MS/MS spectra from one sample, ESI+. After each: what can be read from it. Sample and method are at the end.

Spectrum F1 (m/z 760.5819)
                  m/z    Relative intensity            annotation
              82.0298                    12             C4H4NO+
              86.0919                    11
             100.1144                    13
             101.0714                    19
             128.1665                     9
             164.0082                     9
             184.0745                   100
             185.0751                     8
             198.1896                     8
             203.1228                    10
             206.8882                     8
             226.9553                    10
             236.9912                    11
             261.0534                     8
             322.9224                     9
             502.3169                     8
             575.4898                     8
             577.3558                     9
             601.5189                     8           C39H69O4+
             651.5389                     9
             758.5816                    10
             760.5796                    11 C42H83NO8P+ (precursor)
PC 34:1, C42H82NO8P, [M+H]+; phosphatidylcholine by its class-specific fragments. Only the total of carbons and double bonds is known. Retention time: 12.8 min.

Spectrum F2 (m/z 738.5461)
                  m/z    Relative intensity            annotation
              99.0787                     7
             155.1421                     6            C10H19O+
             160.1159                     8
             164.0282                     6
             184.0725                    36          C5H15NO4P+
             185.0355                     7           C8H10O3P+
             186.0810                     6
             203.0515                     8
             203.1818                    13
             233.1758                     8           C12H25O4+
             255.1543                     7
             286.2949                     6
             414.2575                     7
             545.3923                     7          C30H58O6P+
             577.5235                     7
             601.5390                     6
             618.4944                     8
             620.5261                     6
             735.4532                    20
             735.5247                     7
             736.4575                    15
             738.5455                   100 C42H77NO7P+ (precursor)
ether phosphatidylcholine; PC O-34:5; C42H76NO7P; [M+H]+. Retention time: 10.6 min.

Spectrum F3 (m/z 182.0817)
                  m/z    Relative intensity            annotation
              77.0421                     5
              78.0411                     6
              91.0553                   100 C7H7+ (loss of C2H5NO3)
              92.0574                     6
              94.0450                     7
              95.0484                    35 C6H7O+ (loss of C3H5NO2)
             103.0505                     4
             105.0324                     6
             107.0496                    55 C7H7O+ (loss of C2H5NO2)
             108.0538                    13
             117.0560                     5 C5H9O3+ (loss of C4H3N)
             118.0657                     4 C8H8N+ (loss of CH2O2 + H2O)
             119.0488                    27 C8H7O+ (loss of CH5NO2)
             123.0443                    12 C7H7O2+ (loss of C2H5NO)
             136.0750                    10 C8H10NO+ (loss of CH2O2)
Tentative: Tyrosine (C9H11NO3, [M+H]+), NC(Cc1ccc(O)cc1)C(=O)O, or a close isomer. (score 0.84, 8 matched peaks). Retention time: 0.4 min.

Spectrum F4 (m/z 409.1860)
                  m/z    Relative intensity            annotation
             102.1312                     3
             115.0876                     3
             118.0664                     5              C8H8N+
             122.0238                     3
             127.0896                     3
             128.0516                     3
             130.9015                     3
             132.0806                     4             C9H10N+
             144.0824                     9
             146.0597                    44             C9H8NO+
             147.0627                     7
             159.0910                    12           C10H11N2+
             170.0595                     8            C11H8NO+
             188.0714                   100          C11H10NO2+
             189.0742                    10
             197.1217                     4
             198.1221                     3
             205.0961                    22         C11H13N2O2+
             206.0989                     5
             226.1590                     3
             231.0701                     3
             255.1609                     3
Ion formula C22H25N4O4+; adduct and structure open. (p = 0.99). Retention time: 1.0 min.
Chance of each structure for C11H12N2O2 [2M+H]+: Tryptophan, NC(Cc1c[nH]c2ccccc12)C(=O)O (30%); not listed (70%)

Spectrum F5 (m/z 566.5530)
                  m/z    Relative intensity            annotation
              96.0881                     7
             135.1152                     7
             137.0117                     8
             149.1255                     7
             152.0822                     7
             236.2395                    15
             252.2713                    23
             253.2668                    12
             264.2692                   100            C18H34N+
             265.2709                    27
             281.2933                    10
             282.2801                    59           C18H36NO+
             282.3175                     9            C19H40N+
             283.2827                    23
             299.3070                    20
             309.3279                    20
             310.3110                    44           C20H40NO+
             311.3118                    33
             312.3278                    10           C20H42NO+
             327.3326                    20
             328.3388                    12
             371.1549                     7
Head-group and chain ions give ceramide: Cer 18:1;O2/18:0, C36H71NO3, [M+H]+. Retention time: 11.0 min.

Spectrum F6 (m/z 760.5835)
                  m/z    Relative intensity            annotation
              86.0972                    15             C5H12N+
             176.0615                     9
             183.9419                     9
             184.0066                    13
             184.0730                   100          C5H15NO4P+
             184.1037                     9
             185.0759                    38
             239.1281                    11           C13H19O4+
             273.0384                     9
             378.2114                     9
             398.7238                    10
             420.7885                    13
             421.2249                     9
             453.0596                    13
             490.6577                    11
             516.3251                     9
             520.3258                     9
             548.7487                    11
             635.0256                     9
             665.7649                     9
             684.2587                    15
             758.5673                    11
Ion formula C42H83NO8P+; adduct and structure open. (p = 0.98). Retention time: 6.5 min.

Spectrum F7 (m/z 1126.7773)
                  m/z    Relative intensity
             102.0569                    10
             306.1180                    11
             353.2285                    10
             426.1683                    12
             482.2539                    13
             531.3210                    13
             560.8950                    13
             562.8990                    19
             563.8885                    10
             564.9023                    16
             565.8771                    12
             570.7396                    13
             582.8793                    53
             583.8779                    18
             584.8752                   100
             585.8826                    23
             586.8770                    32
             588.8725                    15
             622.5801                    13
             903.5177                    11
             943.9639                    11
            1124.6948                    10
Unknown. Retention time: 5.1 min.

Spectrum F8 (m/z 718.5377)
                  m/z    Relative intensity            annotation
              95.0892                    14
             184.0726                   100          C5H15NO4P+
             264.2487                    17
             306.2780                    14           C20H36NO+
             307.2773                    11
             355.2786                    12
             373.0533                    12
             388.2559                    15
             402.7634                    11
             435.2275                    14
             456.2992                    11
             460.1923                    15
             575.5042                    48           C37H67O4+
             576.5024                    19
             577.5153                    53           C37H69O4+
             577.6374                    11
             578.5212                    59
             579.1044                    11
             579.5320                    18           C37H71O4+
             607.3825                    13
             657.3820                    12
             698.4975                    11
Ion formula C39H77NO8P+; adduct and structure open. (p = 0.95). Retention time: 8.1 min.

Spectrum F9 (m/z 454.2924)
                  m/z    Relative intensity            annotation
              80.9493                    11
              95.0853                    11              C7H11+
              97.1001                    10              C7H13+
             109.1005                     8              C8H13+
             131.0038                     8
             131.1062                     9            C7H15O2+
             135.1173                    16             C10H15+
             164.9383                     8
             173.0153                     8
             183.1126                    10
             188.0709                     8          C11H10NO2+
             239.2390                    10            C16H31O+
             256.9706                    10
             282.2761                    32
             286.7525                    12
             302.1761                    11
             307.1307                    12
             313.1096                     8
             313.2709                   100
             314.2733                    19
             315.2792                     9
             347.8690                     8
Fragments are those of a lysophosphatidylethanolamine. Mass fits LPE 16:0, C21H44NO7P, as [M+H]+. The spectrum gives chain length, not branching or attachment site. Retention time: 6.7 min.

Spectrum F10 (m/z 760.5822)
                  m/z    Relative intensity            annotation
              63.0302                     7
              83.9672                     7
              99.9193                    11
             125.0099                     6
             133.1053                     6
             151.1080                     6
             178.0400                     7
             183.8773                     6
             184.0737                   100          C5H15NO4P+
             249.8980                     8
             255.2305                     6           C16H31O2+
             265.2705                     6
             306.8206                     6
             413.2910                     6
             511.0227                     6
             546.5997                     6            C38H76N+
             608.9996                     6
             647.5753                     6          C38H80O5P+
             664.8475                     6
             756.5740                     6
             758.5695                    12
             760.5846                     7 C42H83NO8P+ (precursor)
[M+H]+ of PC 34:1, C42H82NO8P (rule-based lipid annotation). Retention time: 7.2 min.

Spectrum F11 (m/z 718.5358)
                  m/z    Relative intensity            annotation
              95.0910                    13
             123.1177                    14              C9H15+
             137.1353                    13
             146.9828                    11
             152.1069                    12            C9H14NO+
             158.1027                    12
             184.0741                   100          C5H15NO4P+
             185.0778                    15
             186.0783                    11
             239.2431                    24
             245.2165                    12
             253.2753                    12
             282.2634                    12
             311.2943                    11           C20H39O2+
             392.3086                    11
             463.2946                    11
             575.5007                    52           C37H67O4+
             576.5051                    19
             577.5183                    47           C37H69O4+
             578.5187                    65
             579.5153                    24
             605.5375                    15
Ion formula C39H77NO8P+; adduct and structure open. Likely class: Glycerophospholipids. (p = 0.96). Retention time: 8.6 min.

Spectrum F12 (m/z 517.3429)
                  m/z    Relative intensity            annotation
              80.9512                     6
             136.0573                     7
             147.1130                     6
             175.0111                     7
             190.8978                     7
             251.0482                    58
             251.1633                     6
             252.0549                    17
             264.2716                     6
             306.3026                     6
             307.1100                   100          C16H20O4P+
             307.1885                     7
             308.1146                    24
             363.1725                    92          C20H28O4P+
             364.1762                    14
             365.1811                     9
             367.2231                     8
             389.2130                     6
             419.2366                    17 C24H36O4P+ (loss of C7H14)
             514.5393                    11
             515.3572                    13
             515.5377                     9
C31H50O4P+; most likely C31H49O4P as [M+H]+. No structure assigned. (p = 0.90). Retention time: 10.3 min.
Chance of each structure for C31H49O4P [M+H]+: CC(C)OP(=O)(Oc1ccc(C(C)(C)C)cc1C(C)(C)C)Oc1ccc(C(C)(C)C)cc1C(C)(C)C (in silico) (14%); CCCOP(=O)(Oc1ccc(C(C)(C)C)cc1C(C)(C)C)Oc1ccc(C(C)(C)C)cc1C(C)(C)C (in silico) (6%); not listed (80%)

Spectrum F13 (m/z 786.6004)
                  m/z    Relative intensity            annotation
              86.0972                     5             C5H12N+
             104.1073                     7            C5H14NO+
             125.0034                     7
             184.0731                   100          C5H15NO4P+
             185.0738                    19
             185.0977                     7            C13H13O+
             199.1754                     5
             210.1140                     5          C11H16NO3+
             264.2647                     5
             352.2747                     4
             396.2710                     5            C29H34N+
             542.5132                     5          C33H68NO4+
             543.4953                     7           C33H67O5+
             605.5492                     5           C39H73O4+
             631.0151                     5
             631.4097                     4
             657.5945                     5          C40H82O4P+
             726.5813                     5 C42H81NO6P+ (loss of C2H4O2)
             751.6234                     5
             770.4102                     6
             784.5774                     4
             786.5941                     4 C44H85NO8P+ (precursor)
Ion formula C44H85NO8P+; adduct and structure open. (p = 0.98). Retention time: 7.5 min.

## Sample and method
Species named by the depositors: Homo sapiens
Instrument: maXis
Study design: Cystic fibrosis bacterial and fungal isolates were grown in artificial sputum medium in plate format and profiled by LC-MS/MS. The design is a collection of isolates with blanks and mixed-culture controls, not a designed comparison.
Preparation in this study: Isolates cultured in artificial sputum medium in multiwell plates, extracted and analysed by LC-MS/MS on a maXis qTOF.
Medium: artificial sputum medium
Material: culture
Data set: CF Strains ASM Media
Tags: Cystic Fibrosis, isolates, pathogen
Repository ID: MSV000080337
